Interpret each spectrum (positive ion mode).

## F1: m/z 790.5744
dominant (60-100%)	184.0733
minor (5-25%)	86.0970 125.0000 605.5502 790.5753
ether phosphatidylcholine; PC O-38:7; C46H80NO7P; [M+H]+. Energy setting: 30.
Assigned peaks: 86.0970 = C5H12N+; 125.0000 = C2H6O4P+; 184.0733 = C5H15NO4P+; 790.5753 = C46H81NO7P+ precursor

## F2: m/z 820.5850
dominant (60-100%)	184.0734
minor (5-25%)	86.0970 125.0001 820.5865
Composition C47H83NO8P+; not identified further. Estimated probability 0.99. Energy setting: 30.
Assigned peaks: 86.0970 = C5H12N+; 125.0001 = C2H6O4P+; 184.0734 = C5H15NO4P+; 820.5865 = C47H83NO8P+ precursor

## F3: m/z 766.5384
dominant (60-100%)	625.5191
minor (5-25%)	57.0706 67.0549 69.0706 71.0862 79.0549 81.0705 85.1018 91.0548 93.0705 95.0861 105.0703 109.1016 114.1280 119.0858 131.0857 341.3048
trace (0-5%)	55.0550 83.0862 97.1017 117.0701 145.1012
phosphatidylethanolamine; PE 38:5; C43H76NO8P; [M+H]+. Only the total of carbons and double bonds is known. Energy setting: 30.
Assigned peaks: 55.0550 = C4H7+; 57.0706 = C4H9+; 67.0549 = C5H7+; 69.0706 = C5H9+; 71.0862 = C5H11+; 79.0549 = C6H7+; 81.0705 = C6H9+; 83.0862 = C6H11+; 85.1018 = C6H13+; 91.0548 = C7H7+; 93.0705 = C7H9+; 95.0861 = C7H11+; 97.1017 = C7H13+; 105.0703 = C8H9+; 109.1016 = C8H13+; 114.1280 = C7H16N+; 117.0701 = C9H9+; 119.0858 = C9H11+; 131.0857 = C10H11+; 145.1012 = C11H13+

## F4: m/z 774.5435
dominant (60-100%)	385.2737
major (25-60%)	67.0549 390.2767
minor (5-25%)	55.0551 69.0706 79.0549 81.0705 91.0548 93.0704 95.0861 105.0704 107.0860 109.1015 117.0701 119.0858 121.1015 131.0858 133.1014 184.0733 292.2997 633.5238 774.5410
Composition C45H77NO7P+; not identified further. Estimated probability 0.94. Energy setting: 30.
Assigned peaks: 55.0551 = C4H7+; 67.0549 = C5H7+; 69.0706 = C5H9+; 79.0549 = C6H7+; 81.0705 = C6H9+; 91.0548 = C7H7+; 93.0704 = C7H9+; 95.0861 = C7H11+; 105.0704 = C8H9+; 107.0860 = C8H11+; 109.1015 = C8H13+; 117.0701 = C9H9+; 119.0858 = C9H11+; 121.1015 = C9H13+; 131.0858 = C10H11+; 133.1014 = C10H13+; 184.0733 = C5H15NO4P+; 385.2737 = C18H42O6P+; 774.5410 = C45H77NO7P+ precursor

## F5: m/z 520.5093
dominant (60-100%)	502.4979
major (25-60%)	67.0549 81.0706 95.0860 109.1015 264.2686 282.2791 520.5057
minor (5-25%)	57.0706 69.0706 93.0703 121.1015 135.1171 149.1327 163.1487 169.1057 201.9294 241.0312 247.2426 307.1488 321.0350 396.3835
Cer 18:1;O2/16:0, C34H67NO3, [M+H-H2O]+; ceramide by its class-specific fragments. Energy setting: 30.
Assigned peaks: 57.0706 = C4H9+; 67.0549 = C5H7+; 69.0706 = C5H9+; 81.0706 = C6H9+; 93.0703 = C7H9+; 95.0860 = C7H11+; 109.1015 = C8H13+; 121.1015 = C9H13+; 135.1171 = C10H15+; 149.1327 = C11H17+; 163.1487 = C12H19+; 247.2426 = C18H31+; 264.2686 = C18H34N+; 520.5057 = C34H66NO2+ precursor

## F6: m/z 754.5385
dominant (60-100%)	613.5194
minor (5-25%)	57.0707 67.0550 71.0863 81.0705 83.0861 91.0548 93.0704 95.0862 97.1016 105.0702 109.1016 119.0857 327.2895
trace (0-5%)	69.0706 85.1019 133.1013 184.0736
Lipid: PE 37:4 (C42H76NO8P, [M+H]+). Only the total of carbons and double bonds is known. Energy setting: 30.
Assigned peaks: 57.0707 = C4H9+; 67.0550 = C5H7+; 69.0706 = C5H9+; 71.0863 = C5H11+; 81.0705 = C6H9+; 83.0861 = C6H11+; 85.1019 = C6H13+; 91.0548 = C7H7+; 93.0704 = C7H9+; 95.0862 = C7H11+; 97.1016 = C7H13+; 105.0702 = C8H9+; 109.1016 = C8H13+; 119.0857 = C9H11+; 133.1013 = C10H13+

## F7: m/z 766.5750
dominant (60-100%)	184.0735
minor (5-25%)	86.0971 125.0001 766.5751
Level 3: PC O-36:5 | C44H80NO7P | [M+H]+. Sum composition; the individual chains are not resolved. Energy setting: 30.
Assigned peaks: 86.0971 = C5H12N+; 125.0001 = C2H6O4P+; 184.0735 = C5H15NO4P+; 766.5751 = C44H81NO7P+ precursor

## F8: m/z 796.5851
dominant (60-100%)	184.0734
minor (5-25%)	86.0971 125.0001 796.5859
Composition C45H83NO8P+; not identified further. Estimated probability 0.94. Energy setting: 30.
Assigned peaks: 86.0971 = C5H12N+; 125.0001 = C2H6O4P+; 184.0734 = C5H15NO4P+; 796.5859 = C45H83NO8P+ precursor

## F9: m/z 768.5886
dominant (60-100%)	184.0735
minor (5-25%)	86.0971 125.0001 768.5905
[M+H]+ of PC O-36:4, C44H82NO7P (rule-based lipid annotation). Sum composition; the individual chains are not resolved. Energy setting: 30.
Assigned peaks: 86.0971 = C5H12N+; 125.0001 = C2H6O4P+; 184.0735 = C5H15NO4P+; 768.5905 = C44H83NO7P+ precursor

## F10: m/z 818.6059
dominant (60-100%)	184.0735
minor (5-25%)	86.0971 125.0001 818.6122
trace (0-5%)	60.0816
Ion C48H85NO7P+, likely [M+H]+ of C48H84NO7P; structure open. Estimated probability 0.91. Energy setting: 30.
Assigned peaks: 60.0816 = C3H10N+; 86.0971 = C5H12N+; 125.0001 = C2H6O4P+; 184.0735 = C5H15NO4P+; 818.6122 = C48H85NO7P+ precursor

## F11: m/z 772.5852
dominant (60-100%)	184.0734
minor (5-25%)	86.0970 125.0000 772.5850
Composition C43H83NO8P+; not identified further. Likely class: Glycerophospholipids. Estimated probability 0.99. Energy setting: 30.
Assigned peaks: 86.0970 = C5H12N+; 125.0000 = C2H6O4P+; 184.0734 = C5H15NO4P+; 772.5850 = C43H83NO8P+ precursor

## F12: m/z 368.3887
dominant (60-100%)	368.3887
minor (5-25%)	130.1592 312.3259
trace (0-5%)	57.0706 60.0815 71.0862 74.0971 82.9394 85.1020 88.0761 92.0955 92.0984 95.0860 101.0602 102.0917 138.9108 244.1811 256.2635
Ion C24H50NO+, likely [M+H]+ of C24H49NO; structure open. Likely class: Fatty Acyls. Estimated probability 0.96. Energy setting: 30.
Assigned peaks: 57.0706 = C4H9+; 60.0815 = C3H10N+; 71.0862 = C5H11+; 74.0971 = C4H12N+; 85.1020 = C6H13+; 88.0761 = C4H10NO+; 95.0860 = C7H11+; 102.0917 = C5H12NO+; 130.1592 = C8H20N+; 256.2635 = C16H34NO+; 368.3887 = C24H50NO+ precursor
Chance of each structure for C24H49NO [M+H]+: N,N-dibutylhexadecanamide, CCCCCCCCCCCCCCCC(=O)N(CCCC)CCCC, p=50%; not listed, p=50%

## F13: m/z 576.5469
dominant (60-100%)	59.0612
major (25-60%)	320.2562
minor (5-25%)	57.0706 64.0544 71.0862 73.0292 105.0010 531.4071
Unknown. Energy setting: 30.

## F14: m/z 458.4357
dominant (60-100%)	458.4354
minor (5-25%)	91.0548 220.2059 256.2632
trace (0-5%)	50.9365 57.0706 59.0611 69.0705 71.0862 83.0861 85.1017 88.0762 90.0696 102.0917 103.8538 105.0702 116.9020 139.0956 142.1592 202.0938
Ion C31H56NO+, likely [M+H]+ of C31H55NO; structure open. Estimated probability 0.98. Energy setting: 30.
Assigned peaks: 57.0706 = C4H9+; 69.0705 = C5H9+; 71.0862 = C5H11+; 83.0861 = C6H11+; 85.1017 = C6H13+; 88.0762 = C4H10NO+; 91.0548 = C7H7+; 102.0917 = C5H12NO+; 105.0702 = C8H9+; 142.1592 = C9H20N+; 220.2059 = C15H26N+; 458.4354 = C31H56NO+ precursor
Chance of each structure for C31H55NO [M+H]+: CCCCCCCCCCCCCCCC(=O)NCCCCCCCCCc1ccccc1 (in silico), p=14%; not listed, p=86%

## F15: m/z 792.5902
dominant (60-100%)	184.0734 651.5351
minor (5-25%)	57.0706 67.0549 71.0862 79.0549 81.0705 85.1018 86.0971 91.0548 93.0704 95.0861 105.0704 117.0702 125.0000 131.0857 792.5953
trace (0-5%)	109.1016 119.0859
[M+H]+ of PC O-38:6, C46H82NO7P (rule-based lipid annotation). Energy setting: 30.
Assigned peaks: 57.0706 = C4H9+; 67.0549 = C5H7+; 71.0862 = C5H11+; 79.0549 = C6H7+; 81.0705 = C6H9+; 85.1018 = C6H13+; 86.0971 = C5H12N+; 91.0548 = C7H7+; 93.0704 = C7H9+; 95.0861 = C7H11+; 105.0704 = C8H9+; 109.1016 = C8H13+; 117.0702 = C9H9+; 119.0859 = C9H11+; 125.0000 = C2H6O4P+; 131.0857 = C10H11+; 184.0734 = C5H15NO4P+; 651.5351 = C36H76O7P+; 792.5953 = C46H83NO7P+ precursor

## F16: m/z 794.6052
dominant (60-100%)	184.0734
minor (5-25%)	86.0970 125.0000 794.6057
Level 3: PC O-38:5 | C46H84NO7P | [M+H]+. Only the total of carbons and double bonds is known. Energy setting: 30.
Assigned peaks: 86.0970 = C5H12N+; 125.0000 = C2H6O4P+; 184.0734 = C5H15NO4P+; 794.6057 = C46H85NO7P+ precursor

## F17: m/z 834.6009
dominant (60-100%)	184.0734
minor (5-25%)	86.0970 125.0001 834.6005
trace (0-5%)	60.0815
Level 3: PC 40:6 | C48H84NO8P | [M+H]+. Only the total of carbons and double bonds is known. Energy setting: 30.
Assigned peaks: 60.0815 = C3H10N+; 86.0970 = C5H12N+; 125.0001 = C2H6O4P+; 184.0734 = C5H15NO4P+; 834.6005 = C48H85NO8P+ precursor

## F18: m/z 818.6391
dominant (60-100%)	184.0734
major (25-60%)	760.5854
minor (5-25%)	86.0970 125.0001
Not annotated. Energy setting: 30.

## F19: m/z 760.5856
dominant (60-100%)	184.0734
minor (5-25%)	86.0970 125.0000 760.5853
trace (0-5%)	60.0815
Level 3: PC 34:1 | C42H82NO8P | [M+H]+. Sum composition; the individual chains are not resolved. May be an in-source fragment of F18. Energy setting: 30.
Assigned peaks: 60.0815 = C3H10N+; 86.0970 = C5H12N+; 125.0000 = C2H6O4P+; 184.0734 = C5H15NO4P+; 760.5853 = C42H83NO8P+ precursor

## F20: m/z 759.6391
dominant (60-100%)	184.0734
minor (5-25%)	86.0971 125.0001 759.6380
sphingomyelin; SM 38:1;O2; C43H87N2O6P; [M+H]+. Sum composition; the individual chains are not resolved. Energy setting: 30.
Assigned peaks: 86.0971 = C5H12N+; 125.0001 = C2H6O4P+; 184.0734 = C5H15NO4P+; 759.6380 = C43H88N2O6P+ precursor

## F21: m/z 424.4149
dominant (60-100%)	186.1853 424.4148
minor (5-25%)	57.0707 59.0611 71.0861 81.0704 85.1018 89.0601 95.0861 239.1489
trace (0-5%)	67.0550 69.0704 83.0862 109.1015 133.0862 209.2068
Composition C27H54NO2+; not identified further. Estimated probability 0.99. Energy setting: 30.
Assigned peaks: 57.0707 = C4H9+; 67.0550 = C5H7+; 69.0704 = C5H9+; 71.0861 = C5H11+; 81.0704 = C6H9+; 83.0862 = C6H11+; 85.1018 = C6H13+; 95.0861 = C7H11+; 109.1015 = C8H13+; 186.1853 = C11H24NO+; 424.4148 = C27H54NO2+ precursor

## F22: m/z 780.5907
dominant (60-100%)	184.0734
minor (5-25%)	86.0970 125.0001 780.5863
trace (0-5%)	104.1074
Composition C45H83NO7P+; not identified further. Likely class: Glycerophospholipids. Estimated probability 0.99. Energy setting: 30.
Assigned peaks: 86.0970 = C5H12N+; 104.1074 = C5H14NO+; 125.0001 = C2H6O4P+; 184.0734 = C5H15NO4P+; 780.5863 = C45H83NO7P+ precursor

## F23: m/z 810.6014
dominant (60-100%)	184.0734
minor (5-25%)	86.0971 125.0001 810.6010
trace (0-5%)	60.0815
Level 3: PC 38:4 | C46H84NO8P | [M+H]+. Only the total of carbons and double bonds is known. Energy setting: 30.
Assigned peaks: 60.0815 = C3H10N+; 86.0971 = C5H12N+; 125.0001 = C2H6O4P+; 184.0734 = C5H15NO4P+; 810.6010 = C46H85NO8P+ precursor

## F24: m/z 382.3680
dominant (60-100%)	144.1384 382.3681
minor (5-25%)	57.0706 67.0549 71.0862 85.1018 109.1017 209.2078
Composition C24H48NO2+; not identified further. Estimated probability 1.00. Energy setting: 30.
Assigned peaks: 57.0706 = C4H9+; 67.0549 = C5H7+; 71.0862 = C5H11+; 85.1018 = C6H13+; 109.1017 = C8H13+; 144.1384 = C8H18NO+; 382.3681 = C24H48NO2+ precursor
Chance of each structure for C24H47NO2 [M+H]+: N-(8-oxooctyl)hexadecanamide, CCCCCCCCCCCCCCCC(=O)NCCCCCCCC=O, p=30%; not listed, p=70%

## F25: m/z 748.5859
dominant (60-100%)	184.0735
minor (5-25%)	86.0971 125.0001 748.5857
PC 33:0, C41H82NO8P, [M+H]+; phosphatidylcholine by its class-specific fragments. Sum composition; the individual chains are not resolved. Energy setting: 30.
Assigned peaks: 86.0971 = C5H12N+; 125.0001 = C2H6O4P+; 184.0735 = C5H15NO4P+; 748.5857 = C41H83NO8P+ precursor
